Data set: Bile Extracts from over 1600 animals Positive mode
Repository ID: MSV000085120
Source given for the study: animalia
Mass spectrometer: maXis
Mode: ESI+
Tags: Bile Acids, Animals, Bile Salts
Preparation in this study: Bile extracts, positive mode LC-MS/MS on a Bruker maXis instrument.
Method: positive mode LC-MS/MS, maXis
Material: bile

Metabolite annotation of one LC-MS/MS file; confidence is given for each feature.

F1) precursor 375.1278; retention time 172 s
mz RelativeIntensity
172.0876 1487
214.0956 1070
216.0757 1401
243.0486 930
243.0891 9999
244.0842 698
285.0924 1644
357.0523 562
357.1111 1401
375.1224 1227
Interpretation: C17H19N4O6+; most likely C17H18N4O6 as [M+H]+. No structure assigned. Class: Pteridines and derivatives.
Structure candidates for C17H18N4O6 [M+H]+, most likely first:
0.27 Cc1cc2nc3c(=O)[nH]c(=O)nc-3n(CC(O)C(O)C(=O)CO)c2cc1C
0.06 Cc1cc2nc3c(=O)[nH]c(=O)nc-3n(CC3OC(O)C(O)C3O)c2cc1C
0.67 something else
Fragment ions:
216.0757 = C11H10N3O2+
214.0956 = C12H12N3O+
172.0876 = C10H10N3+

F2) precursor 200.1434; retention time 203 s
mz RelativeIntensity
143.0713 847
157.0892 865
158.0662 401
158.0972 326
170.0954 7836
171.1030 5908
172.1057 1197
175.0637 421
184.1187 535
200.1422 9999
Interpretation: C14H18N+; most likely C14H17N as [M+H]+. No structure assigned. Class: Quinolines and derivatives.
Fragment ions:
200.1422 = precursor
170.0954 = C12H12N+ (C2H6 lost)
158.0972 = C11H12N+ (C3H6 lost)

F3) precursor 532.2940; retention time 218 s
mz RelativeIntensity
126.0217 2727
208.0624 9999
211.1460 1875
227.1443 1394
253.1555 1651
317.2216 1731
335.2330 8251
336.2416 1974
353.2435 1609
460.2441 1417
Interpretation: C26H46NO8S+; most likely C26H45NO8S as [M+H]+. No structure assigned. Class: Steroids and steroid derivatives.
Fragment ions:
353.2435 = C24H33O2+
211.1460 = C16H19+
208.0624 = C7H14NO4S+
126.0217 = C2H8NO3S+

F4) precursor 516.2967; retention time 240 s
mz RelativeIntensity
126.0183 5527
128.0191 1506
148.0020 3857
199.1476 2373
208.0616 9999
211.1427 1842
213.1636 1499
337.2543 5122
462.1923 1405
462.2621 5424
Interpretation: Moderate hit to Taurocholic acid, CC(CCC(O)=NCCS(=O)(=O)O)C1CCC2C3C(O)CC4CC(O)CCC4(C)C3CC(O)C12C; C26H45NO7S as [M+H]+. The formula is firmer than the structure. The spectrum does not separate it from CC(CCC(=O)NCCS(=O)(=O)O)C1C(O)CC2C3C(O)CC4CC(O)CCC4(C)C3CCC21C. Compound class: Steroids and steroid derivatives.
Fragment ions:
213.1636 = C16H21+
199.1476 = C15H19+
128.0191 = CH6NO6+
126.0183 = C5H4NO3+

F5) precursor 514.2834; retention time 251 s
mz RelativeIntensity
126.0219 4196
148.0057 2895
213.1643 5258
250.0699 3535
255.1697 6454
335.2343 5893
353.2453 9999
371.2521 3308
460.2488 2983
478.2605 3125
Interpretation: Composition C26H44NO7S+; not identified further. Class: Steroids and steroid derivatives.
Fragment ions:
478.2605 = C26H40NO5S+ (2 H2O lost)
460.2488 = C26H38NO4S+ (3 H2O lost)
353.2453 = C24H33O2+
335.2343 = C24H31O+
213.1643 = C16H21+
148.0057 = C4H6NO3S+
126.0219 = C2H8NO3S+

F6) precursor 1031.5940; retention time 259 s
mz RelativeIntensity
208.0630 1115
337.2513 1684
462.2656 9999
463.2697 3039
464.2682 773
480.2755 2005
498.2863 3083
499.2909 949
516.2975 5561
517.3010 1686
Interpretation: Composition C52H91N2O14S2+; not identified further. Class: Steroids and steroid derivatives.
Fragment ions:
208.0630 = C7H14NO4S+

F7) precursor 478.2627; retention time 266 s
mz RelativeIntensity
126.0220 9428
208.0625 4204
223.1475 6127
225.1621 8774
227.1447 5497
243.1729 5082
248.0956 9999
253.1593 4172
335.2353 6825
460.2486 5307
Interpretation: Composition C26H40NO5S+; not identified further. Class: Steroids and steroid derivatives.
Fragment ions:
460.2486 = C26H38NO4S+ (H2O lost)
335.2353 = C24H31O+
248.0956 = C10H18NO4S+
243.1729 = C17H23O+
225.1621 = C17H21+
223.1475 = C17H19+
208.0625 = C7H14NO4S+
126.0220 = C2H8NO3S+

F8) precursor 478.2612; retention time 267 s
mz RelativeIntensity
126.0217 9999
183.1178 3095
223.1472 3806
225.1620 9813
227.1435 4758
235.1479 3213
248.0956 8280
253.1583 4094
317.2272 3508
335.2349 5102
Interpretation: Composition C26H40NO5S+; not identified further. Class: Steroids and steroid derivatives.
Fragment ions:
335.2349 = C24H31O+
253.1583 = C18H21O+
248.0956 = C10H18NO4S+
235.1479 = C18H19+
227.1435 = C16H19O+
225.1620 = C17H21+
223.1472 = C17H19+
183.1178 = C14H15+
126.0217 = C2H8NO3S+

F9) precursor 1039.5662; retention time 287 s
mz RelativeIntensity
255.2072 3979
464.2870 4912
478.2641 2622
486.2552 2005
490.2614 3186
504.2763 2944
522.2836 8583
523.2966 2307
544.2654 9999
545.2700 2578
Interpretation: Not annotated.

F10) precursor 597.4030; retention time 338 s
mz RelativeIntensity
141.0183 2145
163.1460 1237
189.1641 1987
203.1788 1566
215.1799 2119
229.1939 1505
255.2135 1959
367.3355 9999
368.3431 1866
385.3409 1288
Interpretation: C33H57O9+; most likely C33H56O9 as [M+H]+. No structure assigned. Class: Steroids and steroid derivatives.
Fragment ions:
367.3355 = C27H43+
229.1939 = C17H25+
215.1799 = C16H23+
203.1788 = C15H23+
189.1641 = C14H21+
141.0183 = C6H5O4+

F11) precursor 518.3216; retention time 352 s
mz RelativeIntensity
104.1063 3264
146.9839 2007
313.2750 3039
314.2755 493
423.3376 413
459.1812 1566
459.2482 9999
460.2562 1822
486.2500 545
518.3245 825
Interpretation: Lipid LPC 16:0 (C24H50NO7P, [M+Na]+); chains and positions are not fixed.
Fragment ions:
518.3245 = precursor
459.2482 = C21H41NaO7P+ (C3H9N lost)
313.2750 = C19H37O3+
146.9839 = C4H4O4P+
104.1063 = C5H14NO+
